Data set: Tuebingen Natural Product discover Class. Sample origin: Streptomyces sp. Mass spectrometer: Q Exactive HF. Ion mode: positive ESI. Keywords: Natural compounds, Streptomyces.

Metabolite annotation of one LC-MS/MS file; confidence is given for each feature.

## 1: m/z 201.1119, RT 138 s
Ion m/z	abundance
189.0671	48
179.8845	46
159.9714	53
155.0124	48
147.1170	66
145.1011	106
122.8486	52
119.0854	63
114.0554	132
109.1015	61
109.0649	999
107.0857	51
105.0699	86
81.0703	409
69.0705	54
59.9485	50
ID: The ion is C10H17O4+.
Peaks:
119.0854 C9H11+
109.1015 C8H13+
109.0649 C7H9O+
107.0857 C8H11+
105.0699 C8H9+
81.0703 C6H9+
69.0705 C5H9+

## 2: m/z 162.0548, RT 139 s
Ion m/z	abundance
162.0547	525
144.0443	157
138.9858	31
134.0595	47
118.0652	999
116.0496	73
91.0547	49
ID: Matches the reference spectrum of Indole-3-carboxylic acid. Formula C9H7NO2, ion [M+H]+, structure O=C(O)c1c[nH]c2ccccc12. Stereochemistry is not determined. Belongs to Organoheterocyclic compounds > Indoles and derivatives.
Peaks:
162.0547 C9H8NO2+ precursor
144.0443 C9H6NO+
134.0595 C8H8NO+
118.0652 C8H8N+
116.0496 C8H6N+
91.0547 C7H7+

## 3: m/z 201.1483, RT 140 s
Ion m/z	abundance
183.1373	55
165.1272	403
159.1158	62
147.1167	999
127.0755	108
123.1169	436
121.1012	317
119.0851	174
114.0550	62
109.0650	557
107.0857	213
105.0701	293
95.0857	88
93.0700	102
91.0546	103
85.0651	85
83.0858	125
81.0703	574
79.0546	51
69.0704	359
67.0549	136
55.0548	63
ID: The ion is C11H21O3+.
Peaks:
165.1272 C11H17O+
147.1167 C11H15+
127.0755 C7H11O2+
123.1169 C9H15+
121.1012 C9H13+
119.0851 C9H11+
109.0650 C7H9O+
107.0857 C8H11+
105.0701 C8H9+
95.0857 C7H11+
93.0700 C7H9+
91.0546 C7H7+
85.0651 C5H9O+
83.0858 C6H11+
81.0703 C6H9+
79.0546 C6H7+
69.0704 C5H9+
67.0549 C5H7+
55.0548 C4H7+

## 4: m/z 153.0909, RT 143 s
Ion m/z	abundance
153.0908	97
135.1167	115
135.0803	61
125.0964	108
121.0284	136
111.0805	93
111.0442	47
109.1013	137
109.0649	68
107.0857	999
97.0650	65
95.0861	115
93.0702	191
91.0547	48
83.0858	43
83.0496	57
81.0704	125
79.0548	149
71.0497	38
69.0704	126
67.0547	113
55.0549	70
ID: C9H13O2+; most likely C9H12O2 as [M+H]+. No structure assigned.
Peaks:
153.0908 C9H13O2+ precursor
135.0803 C9H11O+
125.0964 C8H13O+
111.0805 C7H11O+
111.0442 C6H7O2+
109.1013 C8H13+
109.0649 C7H9O+
107.0857 C8H11+
97.0650 C6H9O+
95.0861 C7H11+
93.0702 C7H9+
91.0547 C7H7+
83.0858 C6H11+
83.0496 C5H7O+
81.0704 C6H9+
79.0548 C6H7+
69.0704 C5H9+
67.0547 C5H7+
55.0549 C4H7+
Structure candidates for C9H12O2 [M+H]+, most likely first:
2-Propenyl 2,4-hexadienoate, C=CCOC(=O)C=CC=CC 0.07
[(2Z,4Z)-hepta-2,4,6-trienyl] acetate, C=CC=CC=CCOC(C)=O 0.04
none of these 0.89

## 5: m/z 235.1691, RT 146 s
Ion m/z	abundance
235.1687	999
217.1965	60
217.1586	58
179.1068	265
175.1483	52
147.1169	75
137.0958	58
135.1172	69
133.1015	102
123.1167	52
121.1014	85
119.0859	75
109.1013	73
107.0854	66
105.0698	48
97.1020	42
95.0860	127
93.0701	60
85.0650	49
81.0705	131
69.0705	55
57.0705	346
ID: C15H23O2+; most likely C15H22O2 as [M+H]+. No structure assigned.
Peaks:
235.1687 C15H23O2+ precursor
217.1586 C15H21O+
179.1068 C11H15O2+
175.1483 C13H19+
147.1169 C11H15+
137.0958 C9H13O+
135.1172 C10H15+
133.1015 C10H13+
123.1167 C9H15+
121.1014 C9H13+
119.0859 C9H11+
109.1013 C8H13+
107.0854 C8H11+
105.0698 C8H9+
97.1020 C7H13+
95.0860 C7H11+
93.0701 C7H9+
85.0650 C5H9O+
81.0705 C6H9+
69.0705 C5H9+
57.0705 C4H9+
Structure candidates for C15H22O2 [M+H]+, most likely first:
3,5-Ditert-butyl-4-hydroxybenzaldehyde, CC(C)(C)c1cc(C=O)cc(C(C)(C)C)c1O 0.18
3,5-Di-tert-butylsalicylaldehyde, CC(C)(C)c1cc(C=O)c(O)c(C(C)(C)C)c1 0.13
3,5-Di-tert-butylbenzoic acid, CC(C)(C)c1cc(C(=O)O)cc(C(C)(C)C)c1 0.04
none of these 0.65

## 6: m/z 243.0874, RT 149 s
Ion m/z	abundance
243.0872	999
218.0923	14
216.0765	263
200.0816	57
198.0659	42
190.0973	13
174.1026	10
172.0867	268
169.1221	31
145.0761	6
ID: C12H10N4O2, seen as [M+H]+; assigned to lumichrome, Cc1cc2nc3[nH]c(=O)[nH]c(=O)c3nc2cc1C. Likely class: Pteridines and derivatives.
Peaks:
243.0872 C12H11N4O2+ precursor
216.0765 C11H10N3O2+
200.0816 C11H10N3O+
198.0659 C11H8N3O+
172.0867 C10H10N3+
Structure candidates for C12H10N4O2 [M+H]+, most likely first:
lumichrome, Cc1cc2nc3[nH]c(=O)[nH]c(=O)c3nc2cc1C 0.95
none of these 0.05

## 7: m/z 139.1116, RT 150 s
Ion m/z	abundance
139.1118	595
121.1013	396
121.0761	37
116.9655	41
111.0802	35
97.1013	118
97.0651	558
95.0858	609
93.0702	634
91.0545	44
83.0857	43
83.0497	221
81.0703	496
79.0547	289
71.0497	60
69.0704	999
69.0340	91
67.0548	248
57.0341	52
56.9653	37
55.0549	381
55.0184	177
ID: The ion is C9H15O+.
Peaks:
139.1118 C9H15O+ precursor
121.1013 C9H13+
97.1013 C7H13+
97.0651 C6H9O+
95.0858 C7H11+
93.0702 C7H9+
91.0545 C7H7+
83.0857 C6H11+
83.0497 C5H7O+
81.0703 C6H9+
79.0547 C6H7+
71.0497 C4H7O+
69.0704 C5H9+
69.0340 C4H5O+
67.0548 C5H7+
57.0341 C3H5O+
55.0549 C4H7+
55.0184 C3H3O+

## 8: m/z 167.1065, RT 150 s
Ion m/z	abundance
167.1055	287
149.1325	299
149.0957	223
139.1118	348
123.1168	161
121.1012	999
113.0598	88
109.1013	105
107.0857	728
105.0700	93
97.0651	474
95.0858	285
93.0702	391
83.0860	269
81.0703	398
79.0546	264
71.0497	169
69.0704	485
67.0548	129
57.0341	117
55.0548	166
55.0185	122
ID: The ion is C10H15O2+.
Peaks:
167.1055 C10H15O2+ precursor
149.0957 C10H13O+
139.1118 C9H15O+
123.1168 C9H15+
121.1012 C9H13+
113.0598 C6H9O2+
109.1013 C8H13+
107.0857 C8H11+
105.0700 C8H9+
97.0651 C6H9O+
95.0858 C7H11+
93.0702 C7H9+
83.0860 C6H11+
81.0703 C6H9+
79.0546 C6H7+
71.0497 C4H7O+
69.0704 C5H9+
67.0548 C5H7+
57.0341 C3H5O+
55.0548 C4H7+
55.0185 C3H3O+

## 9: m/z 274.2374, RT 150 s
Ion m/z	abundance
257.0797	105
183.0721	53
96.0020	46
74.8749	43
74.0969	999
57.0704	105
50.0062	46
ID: The ion is C15H32NO3+.
Peaks:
74.0969 C4H12N+
57.0704 C4H9+
Structure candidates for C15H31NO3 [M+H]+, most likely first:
10-hydroxydecyl N-butylcarbamate, CCCCNC(=O)OCCCCCCCCCCO 0.11
none of these 0.89

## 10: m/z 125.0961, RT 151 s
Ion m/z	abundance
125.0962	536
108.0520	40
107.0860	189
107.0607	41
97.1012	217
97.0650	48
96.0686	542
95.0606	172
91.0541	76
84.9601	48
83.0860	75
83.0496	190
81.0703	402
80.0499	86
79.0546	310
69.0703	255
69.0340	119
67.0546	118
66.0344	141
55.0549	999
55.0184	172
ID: The ion is C8H13O+.
Peaks:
125.0962 C8H13O+ precursor
107.0860 C8H11+
97.1012 C7H13+
91.0541 C7H7+
83.0860 C6H11+
83.0496 C5H7O+
81.0703 C6H9+
79.0546 C6H7+
69.0703 C5H9+
69.0340 C4H5O+
67.0546 C5H7+
55.0549 C4H7+
55.0184 C3H3O+

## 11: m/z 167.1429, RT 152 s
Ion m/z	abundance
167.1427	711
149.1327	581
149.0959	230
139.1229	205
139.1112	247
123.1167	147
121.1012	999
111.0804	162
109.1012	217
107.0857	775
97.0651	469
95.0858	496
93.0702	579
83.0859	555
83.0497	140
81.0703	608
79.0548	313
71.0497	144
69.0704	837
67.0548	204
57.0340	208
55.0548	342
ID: The ion is C11H19O+.
Peaks:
167.1427 C11H19O+ precursor
149.1327 C11H17+
139.1112 C9H15O+
123.1167 C9H15+
121.1012 C9H13+
111.0804 C7H11O+
109.1012 C8H13+
107.0857 C8H11+
97.0651 C6H9O+
95.0858 C7H11+
93.0702 C7H9+
83.0859 C6H11+
83.0497 C5H7O+
81.0703 C6H9+
79.0548 C6H7+
71.0497 C4H7O+
69.0704 C5H9+
67.0548 C5H7+
57.0340 C3H5O+
55.0548 C4H7+

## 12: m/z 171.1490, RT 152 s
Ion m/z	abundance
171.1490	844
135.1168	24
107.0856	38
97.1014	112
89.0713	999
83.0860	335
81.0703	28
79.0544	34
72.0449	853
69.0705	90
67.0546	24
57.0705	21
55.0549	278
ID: C9H19N2O+; most likely C9H18N2O as [M+H]+. No structure assigned.
Peaks:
171.1490 C9H19N2O+ precursor
97.1014 C7H13+
89.0713 C3H9N2O+
83.0860 C6H11+
72.0449 C3H6NO+
69.0705 C5H9+
55.0549 C4H7+
Structure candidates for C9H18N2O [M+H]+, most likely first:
3-Cyclohexyl-1,1-dimethylurea, CN(C)C(=O)NC1CCCCC1 0.24
none of these 0.76
